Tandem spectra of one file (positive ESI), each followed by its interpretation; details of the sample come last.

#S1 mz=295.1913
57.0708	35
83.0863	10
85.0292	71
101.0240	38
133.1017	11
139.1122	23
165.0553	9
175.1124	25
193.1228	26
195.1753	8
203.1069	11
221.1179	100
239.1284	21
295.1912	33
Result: Likely formula C17H26O4 ([M+H]+, ion C17H27O4+). Estimated probability 0.88. RT 13.2 min.
Fragment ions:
- m/z 57.0708 C4H9+
- m/z 83.0863 C6H11+
- m/z 85.0292 C4H5O2+
- m/z 101.0240 C4H5O3+
- m/z 133.1017 C10H13+
- m/z 139.1122 C9H15O+
- m/z 165.0553 C9H9O3+
- m/z 175.1124 C12H15O+
- m/z 193.1228 C12H17O2+
- m/z 195.1753 C13H23O+
- m/z 221.1179 C13H17O3+ loss of C4H10O
- m/z 239.1284 C13H19O4+ loss of C4H8
- m/z 295.1912 C17H27O4+ precursor

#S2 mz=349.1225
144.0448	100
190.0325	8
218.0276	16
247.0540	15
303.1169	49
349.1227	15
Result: Likely formula C17H20N2O4S ([M+H]+, ion C17H21N2O4S+). Likely class: Carboxylic acids and derivatives. Estimated probability 0.96. RT 13.4 min.
Fragment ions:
- m/z 144.0448 C9H6NO+
- m/z 190.0325 C10H8NOS+
- m/z 218.0276 C11H8NO2S+
- m/z 247.0540 C12H11N2O2S+
- m/z 303.1169 C16H19N2O2S+ loss of CH2O2
- m/z 349.1227 C17H21N2O4S+ precursor

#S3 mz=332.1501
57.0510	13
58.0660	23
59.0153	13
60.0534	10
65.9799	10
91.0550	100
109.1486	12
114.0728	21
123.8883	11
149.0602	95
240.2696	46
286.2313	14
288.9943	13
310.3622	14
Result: The ion is C18H22NO5+. This ion alone may not settle the call. Estimated probability 0.93. RT 13.6 min.
Fragment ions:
- m/z 91.0550 C7H7+
- m/z 149.0602 C9H9O2+

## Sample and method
Organism: Erwinia endophytica
Instrument: Q Exactive
Preparation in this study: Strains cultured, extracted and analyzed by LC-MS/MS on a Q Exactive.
Strain: BSTT30
Study: Tiny Earth JGI strains Batch 1
